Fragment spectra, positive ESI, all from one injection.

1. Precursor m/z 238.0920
139.0021 999
111.0067 376 C5H3O3+
157.0489 346 C7H9O4+
129.0177 304 C5H5O4+
133.0494 193 C5H9O4+
157.0128 168 C6H5O5+
115.0392 97 C5H7O3+
120.0062 85
185.0447 53 C8H9O5+
140.0054 44
Annotation?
C8H16NO7+; most likely C8H12O7 as [M+NH4]+. No structure assigned. tR 0.9 min.
Chance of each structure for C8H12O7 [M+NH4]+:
  2-(2-ethoxy-2-oxoethyl)-2-hydroxybutanedioic acid, CCOC(=O)CC(O)(CC(=O)O)C(=O)O (24%)
  3-ethoxycarbonyl-3-hydroxypentanedioic acid, CCOC(=O)C(O)(CC(=O)O)CC(=O)O (6%)
  none of these (70%)

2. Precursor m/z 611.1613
341.0659 999 C18H13O7+
473.1082 950 C23H21O11+
395.0766 918
371.0765 714 C19H15O8+
455.0978 664
353.0658 631 C19H13O7+
425.0868 616
437.0876 570
443.0971 449 C22H19O10+
407.0768 354
Annotation?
Ion formula C27H31O16+; adduct and structure open. tR 3.2 min.

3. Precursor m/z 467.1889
305.1360 999 C15H22NaO5+
467.1881 279 C21H32NaO10+ precursor
306.1375 186
287.1259 136 C15H20NaO4+
Which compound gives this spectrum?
C21H32NaO10+; most likely C21H32O10 as [M+Na]+. No structure assigned. tR 1.7 min.

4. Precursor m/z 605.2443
233.1171 999 C14H17O3+
263.1279 812 C15H19O4+
245.1173 679 C15H17O3+
135.0800 564 C9H11O+
215.1067 453 C14H15O2+
187.1120 441 C13H15O+
234.1207 159
264.1309 153
227.1067 118 C15H15O2+
246.1207 109
What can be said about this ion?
Ion formula C27H41O15+; adduct and structure open. tR 3.3 min.

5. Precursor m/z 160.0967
160.0965 999 C7H14NO3+ precursor
88.0759 152 C4H10NO+
142.0860 133 C7H12NO2+
127.0634 67
158.1180 54
98.0964 42 C6H12N+
100.0744 36
83.0718 33
58.0700 21
143.0810 21
What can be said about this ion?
Ion formula C7H14NO3+; adduct and structure open. tR 0.3 min.
Chance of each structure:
  4-hydroxy-1,1-dimethyl-3-pyrrolidin-1-iumcarboxylic acid, C[N+]1(C)CC(O)C(C(=O)O)C1 as [M]+ (6%)
  3-hydroxy-1,1-dimethylpyrrolidin-1-ium-2-carboxylate, C[N+]1(C)CCC(O)C1C(=O)[O-] as [M+H]+ (4%)
  none of these (90%)

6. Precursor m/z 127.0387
127.0382 999 C6H7O3+ precursor
81.0335 675 C5H5O+
68.9976 394 C3HO2+
109.0284 373 C6H5O2+
99.0467 111
Which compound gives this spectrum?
Ion formula C6H7O3+; adduct and structure open. tR 0.4 min.

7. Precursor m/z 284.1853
284.1853 999 C15H26NO4+ precursor
135.1175 413 C10H15+
266.1755 303 C15H24NO3+
138.0917 112 C8H12NO+
194.1535 107 C12H20NO+
93.0695 105 C7H9+
107.0859 99 C8H11+
149.1320 93 C11H17+
248.1645 88 C15H22NO2+
147.1149 70
What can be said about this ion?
Ion formula C15H26NO4+; adduct and structure open. tR 3.3 min.

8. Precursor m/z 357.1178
177.0549 999 C10H9O3+
195.0652 277 C10H11O4+
145.0282 236 C9H5O2+
137.0574 96
179.0705 86 C10H11O3+
178.0613 71
Which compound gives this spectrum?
C16H21O9+; most likely C16H20O9 as [M+H]+. No structure assigned. tR 3.0 min.
Chance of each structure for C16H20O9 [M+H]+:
  Feruloyl Hexoside, COc1cc(C=CC(=O)OC2OC(CO)C(O)C(O)C2O)ccc1O (20%)
  HY-N2723, COc1cc(C=CC(=O)OCC2OC(O)C(O)C(O)C2O)ccc1O (8%)
  none of these (72%)

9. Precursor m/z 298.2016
262.1801 999 C16H24NO2+
280.1914 263 C16H26NO3+
231.1629 144
263.1867 104 C16H25NO2+•
281.1913 74
230.1494 72
What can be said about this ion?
C16H28NO4+; most likely C16H27NO4 as [M+H]+. No structure assigned. tR 3.3 min.
Chance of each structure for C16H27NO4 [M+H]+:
  penicillenol A2, CCCCCCC(C)C(O)=C1C(=O)C(C(C)O)N(C)C1=O (16%)
  none of these (84%)

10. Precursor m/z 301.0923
139.0388 999 C7H7O3+
121.0282 251 C7H5O2+
284.1852 225
95.0478 163
140.0409 71
285.1916 58
212.1649 56
158.0798 52
138.0915 50
266.1705 44
What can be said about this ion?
C13H17O8+; most likely C13H16O8 as [M+H]+. No structure assigned. tR 0.8 min.

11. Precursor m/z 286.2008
286.2006 999 C15H28NO4+ precursor
196.1686 206 C12H22NO+
248.1628 125
268.1901 112 C15H26NO3+
195.1598 102
166.1611 97
178.1561 95
135.1171 76 C10H15+
250.1796 71 C15H24NO2+
108.0802 55 C7H10N+
What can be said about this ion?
Ion formula C15H28NO4+; adduct and structure open. tR 2.8 min.

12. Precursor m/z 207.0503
111.0076 999 C5H3O3+
139.0018 964
101.0237 529 C4H5O3+
143.0329 350 C6H7O4+
129.0180 306 C5H5O4+
68.9976 261 C3HO2+
119.0333 178 C4H7O4+
157.0140 60
125.0234 57 C6H5O3+
87.0083 55 C3H3O3+
Annotation?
C7H11O7+; most likely C7H10O7 as [M+H]+. No structure assigned. tR 0.4 min.
Chance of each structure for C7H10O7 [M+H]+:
  2-hydroxy-2-(2-methoxy-2-oxoethyl)butanedioic acid, COC(=O)CC(O)(CC(=O)O)C(=O)O (37%)
  3-Hydroxy-3-(methoxycarbonyl)pentanedioic acid, COC(=O)C(O)(CC(=O)O)CC(=O)O (6%)
  none of these (57%)

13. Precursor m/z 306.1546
270.1334 999 C13H20NO5+
214.1066 673 C10H16NO4+
288.1438 453 C13H22NO6+
144.1013 326 C7H14NO2+
156.1021 284 C8H14NO2+
271.1361 164
196.0973 145 C10H14NO3+
242.1017 128 C11H16NO5+
226.1093 93
128.1060 91 C7H14NO+
Annotation?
C13H24NO7+; most likely C13H23NO7 as [M+H]+. No structure assigned. tR 0.4 min.
Chance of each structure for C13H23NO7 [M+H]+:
  CCOC(=O)C1CCCN1CC(=O)C(O)C(O)C(O)CO (in silico) (15%)
  CCOC(=O)C1CCCN1CC1(O)OC(CO)C(O)C1O (in silico) (3%)
  CCOC(=O)C1CCCN1CC1(O)OCC(O)C(O)C1O (in silico) (3%)
  none of these (79%)

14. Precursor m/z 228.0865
154.0493 999 C7H8NO3+
138.0543 609 C7H8NO2+
110.0592 311 C6H8NO+
142.0856 291 C7H12NO2+
180.0649 269 C9H10NO3+
138.0910 173 C8H12NO+
80.0501 161 C5H6N+
126.0550 161 C6H8NO2+
164.0727 154
136.0762 151 C8H10NO+
Best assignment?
Ion formula C10H14NO5+; adduct and structure open. tR 0.4 min.

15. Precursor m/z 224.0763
143.0337 999 C6H7O4+
139.0028 708
101.0235 561 C4H5O3+
129.0179 430 C5H5O4+
111.0066 359 C5H3O3+
119.0338 264 C4H7O4+
120.0061 151
157.0115 143
68.9973 134 C3HO2+
118.0093 79
Which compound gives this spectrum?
C7H14NO7+; most likely C7H10O7 as [M+NH4]+. No structure assigned. tR 0.5 min.
Chance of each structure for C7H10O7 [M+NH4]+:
  3-Hydroxy-3-(methoxycarbonyl)pentanedioic acid, COC(=O)C(O)(CC(=O)O)CC(=O)O (11%)
  2-hydroxy-2-(2-methoxy-2-oxoethyl)butanedioic acid, COC(=O)CC(O)(CC(=O)O)C(=O)O (8%)
  none of these (81%)

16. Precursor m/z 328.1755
135.1167 999 C10H15+
310.1648 395 C16H24NO5+
254.1022 205 C12H16NO5+
107.0857 92 C8H11+
136.1201 91
328.1755 89 C16H26NO6+ precursor
188.0557 87 C7H10NO5+
311.1682 53
What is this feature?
C16H26NO6+; most likely C16H25NO6 as [M+H]+. No structure assigned. tR 3.2 min.

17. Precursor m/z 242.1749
168.1017 999 C9H14NO2+
164.1431 619 C11H18N+
108.0809 582 C7H10N+
224.1642 568 C13H22NO2+
242.1751 111 C13H24NO3+ precursor
169.1048 73
165.1469 59
147.1178 57
225.1676 40
Which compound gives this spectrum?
C13H24NO3+; most likely C13H23NO3 as [M+H]+. No structure assigned. tR 3.1 min.

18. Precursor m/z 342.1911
324.1805 999 C17H26NO5+
264.1592 728 C15H22NO3+
222.1491 650 C13H20NO2+
342.1906 553 C17H28NO6+ precursor
166.0862 190 C9H12NO2+
268.1164 180
135.1171 157 C10H15+
265.1624 141
168.1022 126 C9H14NO2+
325.1833 115
What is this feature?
C17H28NO6+; most likely C17H27NO6 as [M+H]+. No structure assigned. tR 3.3 min.

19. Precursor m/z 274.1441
202.0862 999 C12H12NO2+
172.0753 742 C11H10NO+
256.1330 358 C16H18NO2+
144.0807 320 C10H10N+
226.0856 305 C14H12NO2+
224.1054 179
274.1423 176 C16H20NO3+ precursor
173.0795 100
203.0908 88
170.0610 59
Annotation?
C16H20NO3+; most likely C16H19NO3 as [M+H]+. No structure assigned. tR 3.3 min.
Chance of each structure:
  COc1c(CC2OC2(C)C)c(=O)n(C)c2ccccc12 as [M+H]+ (14%)
  Edulinine, COc1c(CC(O)C(C)(C)O)c(=O)n(C)c2ccccc12 as [M+H-H2O]+ (11%)
  Orijanone, COc1c(CC(=O)C(C)C)c(=O)n(C)c2ccccc12 as [M+H]+ (11%)
  COc1c2c(nc3c(C)cccc13)OC(C(C)(C)O)C2 as [M+H]+ (in silico) (6%)
  none of these (58%)

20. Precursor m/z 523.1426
523.1418 999 C22H28NaO13+ precursor
215.0317 147 C10H8NaO4+
331.0999 137 C12H20NaO9+
193.0499 27
216.0347 26
332.1005 15
243.0823 11
179.0705 11
195.0606 10
331.0507 10
Identity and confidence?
[M+Na]+, C22H28O13, COc1cc2ccc(=O)oc2cc1OC1OC(COC2OC(C)C(O)C(O)C2O)C(O)C(O)C1O, 6-methoxy-7-[3,4,5-trihydroxy-6-[(3,4,5-trihydroxy-6-methyloxan-2-yl)oxymethyl]oxan-2-yl]oxychromen-2-one [level 2] Isomers are not excluded. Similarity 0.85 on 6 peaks. tR 3.1 min.

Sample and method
Source given for the study: food metagenome
Acquired on: maXis
Material: Lemon_raw
Method: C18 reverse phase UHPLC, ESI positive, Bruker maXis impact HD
Food category: food_source_plant
Extract: ethanol-water (19:1)
Setting: solid material, frozen
Title: GFOP - Food - Beverage - Data set 1
Keywords: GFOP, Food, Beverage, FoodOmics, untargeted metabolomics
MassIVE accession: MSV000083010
